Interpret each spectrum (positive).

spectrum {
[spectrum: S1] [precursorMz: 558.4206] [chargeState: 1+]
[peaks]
57.034;83 [C3H5O+]
59.050;999 [C3H7O+]
70.066;23
79.035;19
84.116;20
101.060;28
115.076;29
117.091;261 [C6H13O2+]
175.133;29
310.892;21
}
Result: PPG (9), CC(O)COC(C)COC(C)COC(C)COC(C)COC(C)COC(C)COC(C)COC(C)CO or a close isomer (C27H56O10, [M+NH4]+). Class: Organooxygen compounds. tR 765 s.
Structure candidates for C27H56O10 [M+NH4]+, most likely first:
  49% PPG (9), CC(O)COC(C)COC(C)COC(C)COC(C)COC(C)COC(C)COC(C)COC(C)CO
  51% none of these

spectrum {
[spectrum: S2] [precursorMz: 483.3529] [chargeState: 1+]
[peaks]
57.034;92 [C3H5O+]
57.070;11
59.050;999 [C3H7O+]
71.086;15
89.060;103
89.065;13
99.081;14 [C6H11O+]
101.060;196
115.075;54 [C6H11O2+]
117.091;207 [C6H13O2+]
119.972;11
133.086;55
175.133;18 [C9H19O3+]
279.266;12
311.256;23
374.758;18
443.286;13
465.298;140
466.302;17
}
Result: Formula C24H50O9, ion [M+H]+. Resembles PPG (8) (CC(O)COC(C)COC(C)COC(C)COC(C)COC(C)COC(C)COC(C)CO) but not peak for peak; possibly an isomer. Belongs to Organooxygen compounds. tR 774 s.

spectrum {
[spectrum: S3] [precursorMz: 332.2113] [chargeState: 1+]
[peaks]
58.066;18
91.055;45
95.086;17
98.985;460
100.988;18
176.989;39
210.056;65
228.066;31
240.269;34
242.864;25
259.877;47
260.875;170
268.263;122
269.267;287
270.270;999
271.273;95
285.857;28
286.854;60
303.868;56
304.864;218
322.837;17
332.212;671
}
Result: No annotation. tR 776 s.

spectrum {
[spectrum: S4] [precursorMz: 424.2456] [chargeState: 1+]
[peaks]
55.055;16
57.034;61 [C3H5O+]
57.071;44 [C4H9+]
59.050;587 [C3H7O+]
62.061;152 [C2H8NO+]
69.071;42 [C5H9+]
71.086;24
83.086;23
85.102;18
89.060;173 [C4H9O2+]
91.055;19
97.101;17
99.081;15
101.060;100 [C5H9O2+]
109.101;16
115.075;23
117.091;124 [C6H13O2+]
121.102;24
133.086;48 [C6H13O3+]
135.117;16
155.010;67 [C3H8O5P+]
175.133;14
209.190;41 [C14H25O+]
252.233;54 [C16H30NO+]
266.247;18
283.227;999 [C17H31O3+]
284.231;102
365.195;18
}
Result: LPE 14:1, C19H38NO7P, [M+H]+; lysophosphatidylethanolamine by its class-specific fragments. tR 766 s.

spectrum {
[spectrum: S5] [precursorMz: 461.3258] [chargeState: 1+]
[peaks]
69.070;59 [C5H9+]
81.070;279 [C6H9+]
95.086;222 [C7H11+]
105.070;91 [C8H9+]
107.086;98 [C8H11+]
109.102;89 [C8H13+]
121.101;163 [C9H13+]
123.117;411 [C9H15+]
137.132;59
147.117;999 [C11H15+]
149.133;90 [C11H17+]
165.127;723 [C11H17O+]
173.091;64
249.184;205
259.171;61 [C17H23O2+]
261.184;73
277.180;584 [C17H25O3+]
279.195;444 [C17H27O3+]
352.798;79
359.028;110
366.777;225
371.241;57
381.196;263
389.249;94
425.305;823 [C28H41O3+ (2 H2O lost)]
426.307;71
443.316;580 [C28H43O4+ (H2O lost)]
444.315;79
}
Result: The ion is C28H45O5+. tR 773 s.

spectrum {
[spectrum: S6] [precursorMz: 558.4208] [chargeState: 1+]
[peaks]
57.034;39
59.050;999 [C3H7O+]
103.056;30
117.091;289 [C6H13O2+]
168.907;30
175.133;59 [C9H19O3+]
180.817;32
399.346;34
453.525;38
}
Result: PPG (9), CC(O)COC(C)COC(C)COC(C)COC(C)COC(C)COC(C)COC(C)COC(C)CO or a close isomer (C27H56O10, [M+NH4]+). Class: Organooxygen compounds. tR 771 s.
Structure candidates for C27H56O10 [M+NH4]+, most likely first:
  49% PPG (9), CC(O)COC(C)COC(C)COC(C)COC(C)COC(C)COC(C)COC(C)COC(C)CO
  51% none of these

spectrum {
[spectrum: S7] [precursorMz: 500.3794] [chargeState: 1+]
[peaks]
57.034;85 [C3H5O+]
59.050;999 [C3H7O+]
71.942;16
90.058;16
101.060;18
115.076;36
117.091;362 [C6H13O2+]
161.096;16
168.092;19
175.133;36
188.008;20
244.785;19
274.952;27
275.957;21
276.950;119
338.802;39
364.780;31
424.665;19
}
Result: PPG (8), CC(O)COC(C)COC(C)COC(C)COC(C)COC(C)COC(C)COC(C)CO or a close isomer (C24H50O9, [M+NH4]+). Class: Organooxygen compounds. tR 767 s.
Structure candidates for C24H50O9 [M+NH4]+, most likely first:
  40% PPG (8), CC(O)COC(C)COC(C)COC(C)COC(C)COC(C)COC(C)COC(C)CO
  10% CC(O)COC(C)COC(C)COC(C)COCC(C)OCC(C)OCC(C)OCC(C)O
  50% none of these

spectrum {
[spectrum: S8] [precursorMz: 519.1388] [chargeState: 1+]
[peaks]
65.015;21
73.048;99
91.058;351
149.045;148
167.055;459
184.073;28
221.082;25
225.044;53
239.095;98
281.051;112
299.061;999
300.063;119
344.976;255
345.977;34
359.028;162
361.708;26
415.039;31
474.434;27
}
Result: No annotation. tR 781 s.

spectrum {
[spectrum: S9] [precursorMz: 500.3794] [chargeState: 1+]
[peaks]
53.041;17
57.034;78 [C3H5O+]
59.050;999 [C3H7O+]
115.076;28
117.091;331 [C6H13O2+]
175.133;39
237.193;17
274.952;33
275.955;21
276.951;116
295.339;17
309.045;17
313.915;19
336.802;30
338.801;68
467.314;84
468.316;99
478.431;20
}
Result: PPG (8), CC(O)COC(C)COC(C)COC(C)COC(C)COC(C)COC(C)COC(C)CO or a close isomer (C24H50O9, [M+NH4]+). Class: Organooxygen compounds. tR 773 s.
Structure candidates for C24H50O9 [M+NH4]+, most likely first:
  43% PPG (8), CC(O)COC(C)COC(C)COC(C)COC(C)COC(C)COC(C)COC(C)CO
  57% none of these

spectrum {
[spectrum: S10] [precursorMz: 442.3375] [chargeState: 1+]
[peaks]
57.034;83 [C3H5O+]
57.071;25
59.050;999 [C3H7O+]
69.070;17
81.070;69 [C6H9+]
89.060;33
90.977;19
91.055;20
98.985;22
99.045;18
101.060;21
107.085;19
109.101;22
114.092;18
115.076;23
117.091;353 [C6H13O2+]
119.086;17
133.086;22
139.016;65
147.117;64 [C11H15+]
165.127;30
175.133;86 [C9H19O3+]
299.137;17
343.173;24
362.781;16
379.184;18
425.109;21
425.305;56
}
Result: PPG (7), CC(O)COC(C)COC(C)COC(C)COC(C)COC(C)COC(C)CO or a close isomer (C21H44O8, [M+NH4]+). Class: Organooxygen compounds. tR 765 s.
Structure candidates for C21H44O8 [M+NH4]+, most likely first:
  33% PPG (7), CC(O)COC(C)COC(C)COC(C)COC(C)COC(C)COC(C)CO
  6% CC(O)COCC(C)OCC(C)OCC(C)OCC(C)OCC(C)OCC(C)O
  61% none of these

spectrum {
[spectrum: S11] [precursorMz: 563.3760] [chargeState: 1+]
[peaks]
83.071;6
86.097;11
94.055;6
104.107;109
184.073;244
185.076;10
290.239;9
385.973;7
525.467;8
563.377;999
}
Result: No annotation. tR 781 s.

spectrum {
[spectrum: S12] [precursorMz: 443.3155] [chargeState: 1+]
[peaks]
57.034;98 [C3H5O+]
59.050;999 [C3H7O+]
69.071;242 [C5H9+]
81.071;208 [C6H9+]
83.086;74 [C6H11+]
95.086;223 [C7H11+]
105.070;41 [C8H9+]
107.086;116 [C8H11+]
109.101;279 [C8H13+]
117.091;252 [C6H13O2+]
119.086;48 [C9H11+]
121.101;133 [C9H13+]
123.117;146 [C9H15+]
135.117;47 [C10H15+]
147.117;155 [C11H15+]
157.101;42 [C12H13+]
159.117;87 [C12H15+]
165.127;137 [C11H17O+]
173.096;43 [C12H13O+]
175.133;41 [C9H19O3+]
303.196;76 [C19H27O3+]
389.284;42 [C28H37O+ (3 H2O lost)]
395.295;247 [C27H39O2+ (CH4O2 lost)]
397.311;77 [C27H41O2+ (CH2O2 lost)]
407.295;118 [C28H39O2+ (2 H2O lost)]
425.304;389 [C28H41O3+ (H2O lost)]
426.308;114
443.319;92 [precursor]
}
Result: The ion is C28H43O4+. tR 778 s.

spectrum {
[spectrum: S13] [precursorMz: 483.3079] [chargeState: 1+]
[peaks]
57.034;78 [C3H5O+]
57.071;15
59.050;999 [C3H7O+]
71.086;15
85.101;11
89.060;81
91.058;11
97.029;16
99.081;22
101.060;195 [C5H9O2+]
115.075;40
117.091;233 [C6H13O2+]
133.086;45
157.083;11
175.133;18
237.009;14
311.255;17
372.261;12
374.759;22
465.297;136 [C28H42NaO4+ (H2O lost)]
466.301;36
483.307;879 [precursor]
}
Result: The ion is C28H44NaO5+. Another ion of the same compound would help confirm this. tR 776 s.

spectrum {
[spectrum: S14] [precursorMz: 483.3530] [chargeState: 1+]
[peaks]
57.034;93 [C3H5O+]
59.050;999 [C3H7O+]
60.053;11
67.071;82
71.086;23
89.060;97
97.029;11
101.060;185
101.097;10 [C6H13O+]
115.075;24 [C6H11O2+]
117.091;226 [C6H13O2+]
133.086;72
175.133;21 [C9H19O3+]
275.289;10
311.257;11
374.756;21
465.299;58
}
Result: Level 3: C24H50O9 | [M+H]+ | PPG (8) or isomer | CC(O)COC(C)COC(C)COC(C)COC(C)COC(C)COC(C)COC(C)CO. Compound class: Organic oxygen compounds / Organooxygen compounds. tR 768 s.

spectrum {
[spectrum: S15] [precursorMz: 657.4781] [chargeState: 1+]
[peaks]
57.034;48 [C3H5O+]
59.050;999 [C3H7O+]
101.060;274 [C5H9O2+]
115.076;40
117.091;208 [C6H13O2+]
165.915;25
246.749;29
268.264;136
311.220;25
329.311;31
372.652;24
}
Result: [M+H]+ of C33H68O12: PPG (11), CC(O)COC(C)COC(C)COC(C)COC(C)COC(C)COC(C)COC(C)COC(C)COC(C)COC(C)CO. Class: Organooxygen compounds. tR 765 s.
Structure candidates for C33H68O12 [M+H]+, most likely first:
  92% PPG (11), CC(O)COC(C)COC(C)COC(C)COC(C)COC(C)COC(C)COC(C)COC(C)COC(C)COC(C)CO
  8% none of these

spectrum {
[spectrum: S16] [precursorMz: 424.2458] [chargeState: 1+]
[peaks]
57.034;53 [C3H5O+]
57.071;34
59.050;533 [C3H7O+]
62.061;127 [C2H8NO+]
69.070;36
71.086;44 [C5H11+]
74.088;11
81.070;20
83.086;22
85.102;23
89.060;132 [C4H9O2+]
95.086;21
97.065;11
101.060;98 [C5H9O2+]
109.101;21
115.076;39
117.091;91 [C6H13O2+]
133.086;66 [C6H13O3+]
135.117;22
140.068;15
155.010;33
191.179;17
209.191;43 [C14H25O+]
252.233;62 [C16H30NO+]
266.249;18
283.227;999 [C17H31O3+]
284.231;77
284.259;14
}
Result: lysophosphatidylethanolamine; LPE 14:1; C19H38NO7P; [M+H]+. tR 771 s.

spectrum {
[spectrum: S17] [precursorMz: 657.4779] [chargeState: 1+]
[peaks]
51.029;21
57.034;95 [C3H5O+]
59.050;999 [C3H7O+]
101.060;212 [C5H9O2+]
117.091;164 [C6H13O2+]
148.035;21
175.133;35
260.079;22
268.263;126
491.305;25
526.210;22
}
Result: [M+H]+ of C33H68O12: PPG (11), CC(O)COC(C)COC(C)COC(C)COC(C)COC(C)COC(C)COC(C)COC(C)COC(C)COC(C)CO. Class: Organooxygen compounds. tR 774 s.
Structure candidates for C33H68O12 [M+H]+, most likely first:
  91% PPG (11), CC(O)COC(C)COC(C)COC(C)COC(C)COC(C)COC(C)COC(C)COC(C)COC(C)COC(C)CO
  9% none of these

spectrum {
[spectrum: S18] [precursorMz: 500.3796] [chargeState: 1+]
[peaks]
57.034;98 [C3H5O+]
58.947;16
59.050;999 [C3H7O+]
60.053;19
101.060;25
115.076;26
117.091;285 [C6H13O2+]
175.133;36
258.940;24
274.954;29
275.956;21
276.950;102
327.985;19
336.804;36
338.800;36
467.314;509
468.317;395
469.323;22
491.345;17
}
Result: PPG (8), CC(O)COC(C)COC(C)COC(C)COC(C)COC(C)COC(C)COC(C)CO or a close isomer (C24H50O9, [M+NH4]+). Class: Organooxygen compounds. tR 779 s.
Structure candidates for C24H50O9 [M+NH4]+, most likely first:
  44% PPG (8), CC(O)COC(C)COC(C)COC(C)COC(C)COC(C)COC(C)COC(C)CO
  56% none of these

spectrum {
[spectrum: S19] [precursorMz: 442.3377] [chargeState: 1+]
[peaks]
57.034;59 [C3H5O+]
59.050;999 [C3H7O+]
81.071;27
89.060;56 [C4H9O2+]
90.977;18
95.086;15
98.984;32
99.081;16
101.060;20
105.070;27
107.086;22
109.102;21
115.076;56 [C6H11O2+]
117.091;307 [C6H13O2+]
121.101;28
123.117;28
133.086;18
137.132;16
139.015;66
147.117;77 [C11H15+]
149.133;17
165.128;18
175.133;65 [C9H19O3+]
225.165;16
299.136;31
362.040;17
411.113;16
425.307;54
}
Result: PPG (7), CC(O)COC(C)COC(C)COC(C)COC(C)COC(C)COC(C)CO or a close isomer (C21H44O8, [M+NH4]+). Class: Organooxygen compounds. tR 771 s.
Structure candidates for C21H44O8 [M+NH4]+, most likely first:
  33% PPG (7), CC(O)COC(C)COC(C)COC(C)COC(C)COC(C)COC(C)CO
  6% CC(O)COCC(C)OCC(C)OCC(C)OCC(C)OCC(C)OCC(C)O
  61% none of these

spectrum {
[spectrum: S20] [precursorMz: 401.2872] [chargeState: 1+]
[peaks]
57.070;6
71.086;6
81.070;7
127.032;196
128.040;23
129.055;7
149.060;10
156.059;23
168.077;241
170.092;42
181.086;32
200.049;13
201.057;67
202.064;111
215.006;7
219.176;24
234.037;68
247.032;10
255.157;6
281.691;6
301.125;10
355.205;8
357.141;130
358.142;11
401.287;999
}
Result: Not annotated. tR 763 s.

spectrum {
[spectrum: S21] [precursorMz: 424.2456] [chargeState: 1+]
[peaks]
55.055;19
57.034;77 [C3H5O+]
57.071;50 [C4H9+]
59.050;631 [C3H7O+]
62.061;167 [C2H8NO+]
69.071;55 [C5H9+]
71.086;51 [C5H11+]
81.071;18
83.086;28
85.102;25
89.060;168 [C4H9O2+]
95.085;39
97.102;23
101.060;124 [C5H9O2+]
107.086;17
109.102;50 [C8H13+]
115.076;19
117.091;142 [C6H13O2+]
121.101;48 [C9H13+]
133.086;89 [C6H13O3+]
135.117;29
155.010;47 [C3H8O5P+]
209.190;24
252.233;59 [C16H30NO+]
266.247;25
283.227;999 [C17H31O3+]
284.230;76
365.193;20
}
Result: Lipid: LPE 14:1 (C19H38NO7P, [M+H]+). tR 777 s.

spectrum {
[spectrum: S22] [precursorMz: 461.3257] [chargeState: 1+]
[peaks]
57.070;74 [C4H9+]
81.070;255 [C6H9+]
95.086;84 [C7H11+]
107.086;110 [C8H11+]
109.101;104 [C8H13+]
121.101;102 [C9H13+]
123.117;315 [C9H15+]
137.132;91 [C10H17+]
147.117;999 [C11H15+]
149.132;120 [C11H17+]
165.127;737 [C11H17O+]
167.144;67 [C11H19O+]
249.183;219
261.186;78 [C17H25O2+]
277.180;523 [C17H25O3+]
278.185;86
279.195;477
287.145;68
340.798;93
352.799;72
359.027;299
366.776;84
371.239;193
381.198;432
389.254;109
401.251;66
425.305;899 [C28H41O3+ (2 H2O lost)]
443.316;525 [C28H43O4+ (H2O lost)]
}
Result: The ion is C28H45O5+. tR 778 s.

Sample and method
Species: Bathymodiolus azoricus
Acquired on: Q Exactive
Preparation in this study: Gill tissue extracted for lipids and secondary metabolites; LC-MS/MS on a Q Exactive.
Sample metadata: material: gill tissue
Dataset: Bathymodiolus comp
